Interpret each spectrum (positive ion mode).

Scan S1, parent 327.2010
{89.0589, 100} [C4H9O2+],
{133.0854, 89} [C6H13O3+],
{177.1127, 29} [C8H17O4+],
{327.2003, 26} [C14H31O8+ (precursor)],
{107.0683, 6},
{239.1473, 6} [C10H23O6+ (C4H8O2 lost)],
{134.0906, 5},
{87.0436, 5} [C4H7O2+],
{283.1688, 3},
{90.0622, 3},
{131.0691, 2},
{178.1130, 2},
{195.1216, 2}
Result: [M+H]+ of C14H30O8: heptaethylene glycol, OCCOCCOCCOCCOCCOCCOCCO, or an isomer much like it. Estimated probability 0.98. Elutes at 0.5 min.
Candidates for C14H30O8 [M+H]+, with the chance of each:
heptaethylene glycol, OCCOCCOCCOCCOCCOCCOCCO, p=49%
not listed, p=51%

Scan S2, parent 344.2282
{327.2029, 100} [C14H31O8+ (NH3 lost)],
{133.0862, 85} [C6H13O3+],
{89.0587, 75} [C4H9O2+],
{177.1125, 28} [C8H17O4+],
{328.2039, 21},
{103.0396, 12} [C4H7O3+],
{134.0902, 8},
{239.1493, 8} [C10H23O6+],
{283.1722, 7},
{221.1373, 6},
{107.0692, 6} [C4H11O3+],
{104.0423, 5},
{87.0452, 4},
{90.0615, 4},
{135.0925, 4},
{178.1147, 4},
{148.0665, 4},
{221.1080, 3},
{317.3558, 2},
{239.0250, 2},
{314.9265, 2},
{329.2001, 2},
{229.9605, 2}
Result: [M+NH4]+ of C14H30O8: heptaethylene glycol, OCCOCCOCCOCCOCCOCCOCCO, or an isomer much like it. Class: Organooxygen compounds. Estimated probability 0.95. Elutes at 0.6 min.
Candidates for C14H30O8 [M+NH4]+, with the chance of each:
heptaethylene glycol, OCCOCCOCCOCCOCCOCCOCCO, p=47%
not listed, p=53%

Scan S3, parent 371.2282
{133.0863, 100} [C6H13O3+],
{89.0594, 90} [C4H9O2+],
{177.1124, 49} [C8H17O4+],
{371.2309, 27} [C16H35O9+ (precursor)],
{327.2007, 8} [C14H31O8+ (C2H4O lost)],
{90.0625, 6},
{107.0700, 5} [C4H11O3+],
{134.0887, 4},
{221.1389, 4} [C10H21O5+],
{283.1781, 4},
{178.1160, 4},
{87.0432, 3},
{103.0393, 3},
{131.0717, 3},
{265.1828, 2}
Result: Composition C16H35O9+; not identified further. Class: Organooxygen compounds. Estimated probability 0.99. Elutes at 0.6 min.

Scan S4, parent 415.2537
{89.0594, 100} [C4H9O2+],
{133.0860, 93} [C6H13O3+],
{177.1117, 44} [C8H17O4+],
{415.2542, 14} [C18H39O10+ (precursor)],
{91.0742, 6},
{371.2254, 6} [C16H35O9+ (C2H4O lost)],
{107.0705, 6} [C4H11O3+],
{131.0701, 5} [C6H11O3+],
{221.1376, 4} [C10H21O5+],
{134.0872, 4},
{87.0432, 4},
{90.0628, 4},
{103.0393, 4},
{309.1897, 3},
{327.2010, 3},
{239.1472, 3},
{178.1168, 3}
Result: Composition C18H39O10+; not identified further. Class: Organooxygen compounds. May be an in-source fragment. Estimated probability 0.99. Elutes at 0.8 min.

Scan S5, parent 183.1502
{156.1386, 100} [C9H18NO+ (HCN lost)],
{183.1490, 40} [C10H19N2O+ (precursor)],
{159.9699, 22},
{131.9761, 13},
{113.9626, 13},
{97.9682, 10},
{141.9592, 8},
{115.9799, 5},
{157.1434, 5},
{85.0638, 3},
{177.9820, 3}
Result: C10H19N2O+; most likely C10H18N2O as [M+H]+. No structure assigned. Estimated probability 0.92. Elutes at 1.5 min.

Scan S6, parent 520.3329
{133.0860, 100} [C6H13O3+],
{503.3068, 74} [C22H47O12+ (NH3 lost)],
{89.0592, 66} [C4H9O2+],
{177.1122, 44} [C8H17O4+],
{504.3082, 19},
{221.1396, 15} [C13H19NO2+•],
{520.3297, 15} [C22H50NO12+ (precursor)],
{459.2819, 9},
{103.0393, 7},
{505.3177, 7},
{90.0651, 7},
{265.1676, 6},
{283.1772, 6},
{134.0909, 6},
{219.1268, 5},
{91.0762, 5},
{87.0431, 4} [C4H7O2+],
{107.0703, 4},
{371.2251, 4},
{327.1999, 4},
{195.1203, 4},
{175.0978, 3},
{309.1800, 3},
{372.2314, 3},
{135.1017, 3},
{254.1137, 3},
{178.1140, 3},
{284.8582, 3},
{179.1282, 3},
{155.0060, 2},
{223.1620, 2},
{485.2968, 2},
{151.0963, 2},
{262.8547, 2},
{366.9698, 2},
{88.0409, 2}
Result: [M+NH4]+ of C22H46O12. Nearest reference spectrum undecaethylene glycol, OCCOCCOCCOCCOCCOCCOCCOCCOCCOCCOCCO; the fit is partial, so an isomer is as likely. Class: Organic oxygen compounds / Organooxygen compounds. Elutes at 1.8 min.

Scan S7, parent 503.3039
{133.0855, 100} [C6H13O3+],
{89.0589, 94} [C4H9O2+],
{177.1118, 40} [C8H17O4+],
{503.3009, 10} [C22H47O12+ (precursor)],
{87.0433, 10} [C4H7O2+],
{221.1370, 9} [C10H21O5+],
{134.0895, 7},
{131.0712, 4},
{90.0624, 4},
{178.1156, 3},
{265.1623, 2},
{107.0699, 2} [C4H11O3+]
Result: [M+H]+, C22H46O12, O(CCOCCOCCOCCOCCO)CCOCCOCCOCCOCCOCCO, undecaethylene glycol [level 2] No standard was run, so an isomer is possible. Compound class: Organic oxygen compounds > Organooxygen compounds. Elutes at 2.0 min.

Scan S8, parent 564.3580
{133.0853, 100} [C6H13O3+],
{89.0596, 92} [C4H9O2+],
{547.3312, 84} [C24H51O13+ (NH3 lost)],
{177.1113, 73} [C8H17O4+],
{564.3580, 56} [C24H54NO13+ (precursor)],
{561.2504, 23},
{548.3353, 21},
{309.1926, 18} [C17H27NO4+•],
{87.0435, 14} [C4H7O2+],
{265.1624, 14},
{221.1400, 11} [C13H19NO2+•],
{562.3354, 8},
{517.2972, 7},
{134.0925, 6},
{267.1613, 6},
{389.8085, 6},
{415.8083, 6},
{441.2975, 6},
{477.1232, 6},
{220.1442, 6},
{327.1905, 6},
{453.5001, 6},
{117.0905, 6} [C6H13O2+],
{175.0950, 6},
{445.1136, 6},
{285.0968, 5},
{437.1551, 5},
{459.1176, 5},
{549.3349, 5},
{91.0787, 5},
{91.9940, 5},
{219.1181, 5},
{283.1712, 5},
{321.1026, 5},
{382.7457, 5},
{503.2964, 5}
Result: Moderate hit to dodecaethylene glycol, C(COCCOCCOCCOCCOCCOCCOCCOCCO)OCCOCCOCCO; C24H50O13 as [M+NH4]+. The formula is firmer than the structure. Compound class: Organooxygen compounds. Elutes at 2.1 min.

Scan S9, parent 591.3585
{133.0863, 100} [C6H13O3+],
{89.0594, 87} [C4H9O2+],
{177.1127, 50} [C8H17O4+],
{87.0439, 17} [C4H7O2+],
{221.1397, 15},
{591.3564, 12} [C26H55O14+ (precursor)],
{134.0871, 6},
{265.1661, 6},
{175.0962, 6} [C8H15O4+],
{107.0695, 5},
{117.0908, 4} [C6H13O2+],
{178.1159, 4},
{131.0705, 4} [C6H11O3+],
{327.1982, 3},
{547.3334, 3},
{588.2918, 3},
{222.1439, 3},
{219.1198, 3},
{397.2452, 2},
{239.1559, 2},
{441.2719, 2}
Result: Level 3: C26H54O14 | [M+H]+ | HO-PEG13-OH or isomer | C(COCCOCCOCCOCCO)OCCOCCOCCOCCOCCOCCOCCOCCO. Elutes at 2.3 min.

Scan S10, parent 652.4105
{133.0856, 100} [C6H13O3+],
{635.3836, 99},
{89.0591, 85} [C4H9O2+],
{652.4117, 84} [C28H62NO15+ (precursor)],
{177.1119, 55} [C8H17O4+],
{636.3855, 25},
{221.1382, 20} [C10H21O5+],
{103.0387, 14},
{87.0436, 13} [C4H7O2+],
{265.1653, 10},
{131.0700, 10} [C6H11O3+],
{134.0882, 8},
{175.0986, 7},
{309.1910, 6},
{397.2417, 6},
{441.2700, 5},
{637.3874, 4},
{327.2001, 4},
{147.0641, 4},
{591.3582, 4},
{107.0688, 4},
{191.0906, 3},
{353.2175, 3} [C16H33O8+],
{117.0905, 3} [C6H13O2+],
{207.1199, 3},
{503.3034, 3},
{283.1733, 3},
{219.1238, 3},
{90.0624, 3},
{649.3570, 2},
{485.2924, 2},
{91.0754, 2},
{178.1152, 2},
{235.1241, 2},
{415.2557, 2},
{239.1512, 2}
Result: Tentative: HO-PEG14-OH (C28H58O15, [M+NH4]+), OCCOCCOCCOCCOCCOCCOCCOCCOCCOCCOCCOCCOCCOCCO, or a close isomer. Elutes at 2.4 min.

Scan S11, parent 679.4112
{133.0859, 100} [C6H13O3+],
{89.0593, 99} [C4H9O2+],
{177.1122, 54} [C8H17O4+],
{679.4080, 14} [C30H63O16+ (precursor)],
{87.0436, 13} [C4H7O2+],
{221.1382, 11} [C10H21O5+],
{131.0700, 9} [C6H11O3+],
{175.0971, 7} [C8H15O4+],
{134.0898, 6},
{265.1668, 4},
{219.1217, 4} [C10H19O5+],
{107.0692, 4},
{178.1154, 4},
{309.1920, 3},
{397.2446, 3},
{353.2202, 3},
{90.0633, 3},
{327.1989, 2},
{117.0927, 2},
{635.3840, 2}
Result: Composition C30H63O16+; not identified further. Estimated probability 0.98. Elutes at 2.4 min.

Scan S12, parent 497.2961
{215.1280, 100} [C11H19O4+],
{89.0589, 25} [C4H9O2+],
{259.1554, 19},
{133.0865, 14} [C6H13O3+],
{479.2903, 11},
{303.1780, 10},
{414.3379, 10},
{347.2075, 9} [C17H31O7+],
{177.1109, 8} [C8H17O4+],
{415.3423, 7},
{216.1307, 7},
{125.0965, 6} [C8H13O+],
{494.2964, 5},
{396.3311, 4},
{397.3227, 4},
{146.0947, 4},
{480.2893, 4},
{87.0452, 4},
{124.0821, 4},
{391.2340, 4},
{80.0552, 4},
{348.2101, 3},
{495.2930, 3},
{199.1312, 3},
{131.0696, 3},
{99.0452, 3},
{117.0901, 3},
{166.0910, 3},
{102.0672, 2},
{155.0974, 2},
{164.1048, 2},
{217.1391, 2},
{397.2612, 2},
{435.2537, 2},
{107.0684, 2},
{83.0858, 2}
Result: C23H45O11+; most likely C23H44O11 as [M+H]+. No structure assigned. Estimated probability 0.91. Elutes at 2.8 min.
Candidates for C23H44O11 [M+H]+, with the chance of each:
O=C(O)CCCCCCCC(=O)OCCOCCOCCOCCOCCOCCOCCO (in silico), p=17%
not listed, p=83%

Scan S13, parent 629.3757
{215.1287, 100} [C11H19O4+],
{89.0597, 29} [C4H9O2+],
{303.1822, 21},
{133.0876, 19},
{259.1554, 16},
{347.2047, 12} [C17H31O7+],
{177.1120, 11} [C8H17O4+],
{611.3632, 10} [C29H55O13+ (H2O lost)],
{197.1176, 8} [C11H17O3+],
{391.2302, 7} [C19H35O8+],
{612.3677, 6},
{435.2632, 5},
{125.0955, 4} [C8H13O+],
{216.1331, 4},
{304.1870, 4},
{124.0820, 4},
{87.0427, 4},
{241.1407, 3},
{135.0755, 3},
{567.3389, 3},
{115.0785, 3},
{479.2865, 3},
{629.3685, 3} [C29H57O14+ (precursor)],
{348.2121, 3},
{146.0923, 3},
{103.0384, 3},
{199.1279, 2},
{260.1556, 2},
{373.2362, 2},
{529.3359, 2}
Result: C29H57O14+; most likely C29H56O14 as [M+H]+. No structure assigned. Estimated probability 0.91. Elutes at 2.8 min.
Candidates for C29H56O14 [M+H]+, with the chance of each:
O=C(O)CCCCCCCC(=O)OCCOCCOCCOCCOCCOCCOCCOCCOCCOCCO (in silico), p=14%
O=C(CCCCCCCC(=O)OCCOCCOCCOCCOCCO)OCCOCCOCCOCCOCCO (in silico), p=3%
O=C(CCCCCCCC(=O)OCCOCCOCCOCCOCCOCCO)OCCOCCOCCOCCO (in silico), p=3%
not listed, p=80%

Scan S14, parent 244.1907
{226.1803, 100} [C13H24NO2+ (H2O lost)],
{227.1834, 13},
{83.0860, 7} [C6H11+],
{180.1750, 6} [C12H22N+ (CH2O2 + H2O lost)],
{81.0696, 5} [C6H9+],
{114.0892, 4},
{226.1445, 4},
{97.1018, 4} [C7H13+],
{163.1443, 4},
{121.0998, 4},
{100.0764, 4},
{187.8115, 3},
{108.0938, 3},
{198.1974, 3},
{86.0983, 3},
{161.1335, 3},
{85.1011, 3},
{181.1181, 2},
{202.2155, 2},
{115.0888, 2},
{79.0543, 2},
{123.1135, 2}
Result: C13H26NO3+; most likely C13H25NO3 as [M+H]+. No structure assigned. Estimated probability 0.94. Elutes at 3.0 min.

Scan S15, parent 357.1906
{177.1282, 100} [C12H17O+],
{159.1169, 49} [C12H15+],
{133.1030, 47},
{119.0852, 42} [C9H11+],
{237.1501, 37},
{95.0498, 35} [C6H7O+],
{95.0822, 34},
{297.1697, 31} [C16H25O5+ (C2H4O2 lost)],
{135.1148, 29},
{178.1306, 27},
{85.0667, 21},
{355.1737, 21},
{91.0546, 20} [C7H7+],
{93.0687, 20},
{355.2490, 16},
{107.0820, 15},
{355.2140, 14},
{121.0649, 14} [C8H9O+],
{79.0542, 13} [C6H7+],
{97.0663, 11},
{131.0848, 11} [C10H11+],
{111.0795, 11} [C7H11O+],
{117.0692, 11} [C9H9+],
{195.1424, 11},
{122.0762, 11},
{253.1069, 11} [C13H17O5+],
{143.0966, 10},
{109.0692, 10},
{298.1783, 10},
{121.0976, 8},
{171.0045, 8},
{213.0708, 8},
{105.0689, 8} [C8H9+],
{134.1042, 8},
{298.2135, 8},
{335.9958, 8}
Result: C18H29O7+; most likely C18H28O7 as [M+H]+. No structure assigned. Class: Carboxylic acids and derivatives. This ion alone may not settle the call. Estimated probability 0.92. Elutes at 3.1 min.

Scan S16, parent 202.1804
{202.1801, 100} [C11H24NO2+ (precursor)],
{174.1851, 89} [C10H24NO+ (CO lost)],
{184.1701, 30} [C11H22NO+ (H2O lost)],
{156.1746, 6} [C10H22N+ (CH2O2 lost)],
{175.1874, 4}
Result: Composition C11H24NO2+; not identified further. Estimated probability 1.00. Elutes at 3.1 min.

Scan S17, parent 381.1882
{381.1878, 100} [C18H30NaO7+ (precursor)],
{321.1656, 29} [C16H26NaO5+ (C2H4O2 lost)],
{319.1513, 14} [C16H24NaO5+ (C2H6O2 lost)],
{379.1711, 13},
{121.1004, 9} [C9H13+],
{323.1445, 8} [C15H24NaO6+ (C3H6O lost)],
{261.1462, 6} [C14H22NaO3+],
{237.1473, 6},
{177.1280, 5} [C12H17O+],
{93.0686, 4},
{239.1650, 4} [C14H23O3+],
{161.1310, 4},
{79.0541, 3} [C6H7+],
{322.1718, 3},
{320.1556, 3},
{119.0851, 2} [C9H11+],
{179.1459, 2},
{123.0796, 2} [C8H11O+],
{321.1255, 2},
{81.0708, 2},
{94.0713, 2},
{135.1157, 2} [C10H15+],
{162.1380, 2},
{85.0656, 2} [C5H9O+],
{201.1270, 2} [C14H17O+],
{83.0087, 1},
{122.1019, 1},
{339.1211, 1},
{95.0474, 1} [C4H8NaO+],
{105.0434, 1},
{301.1594, 1},
{259.1307, 1} [C14H20NaO3+],
{191.1064, 1},
{302.1660, 1},
{105.0680, 1},
{133.1017, 1}
Result: C18H30NaO7+; most likely C18H30O7 as [M+Na]+. No structure assigned. Estimated probability 0.97. Elutes at 3.1 min.
Candidates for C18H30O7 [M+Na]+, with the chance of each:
2-[6-(2,4-diacetyloxybutyl)-3-methyloxan-2-yl]ethyl acetate, CC(=O)OCCC(CC1CCC(C)C(CCOC(C)=O)O1)OC(C)=O, p=16%
not listed, p=84%

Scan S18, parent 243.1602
{123.1168, 100} [C9H15+],
{81.0697, 74} [C6H9+],
{124.1196, 11},
{79.0530, 7},
{183.1382, 6} [C11H19O2+ (C2H4O2 lost)],
{95.0858, 5} [C7H11+],
{82.0731, 4},
{107.0854, 4},
{141.1262, 3},
{164.1505, 3},
{86.0686, 3},
{109.0997, 2},
{138.1371, 2},
{97.0702, 2},
{123.0013, 2}
Result: C13H23O4+; most likely C13H22O4 as [M+H]+. No structure assigned. Estimated probability 0.93. Elutes at 3.4 min.

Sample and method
Sample origin: Homo sapiens
Mass spectrometer: maXis
Study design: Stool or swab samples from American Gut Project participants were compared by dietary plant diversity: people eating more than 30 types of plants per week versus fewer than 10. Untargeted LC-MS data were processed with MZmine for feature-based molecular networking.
Method: maXis QTOF LC-MS
Title: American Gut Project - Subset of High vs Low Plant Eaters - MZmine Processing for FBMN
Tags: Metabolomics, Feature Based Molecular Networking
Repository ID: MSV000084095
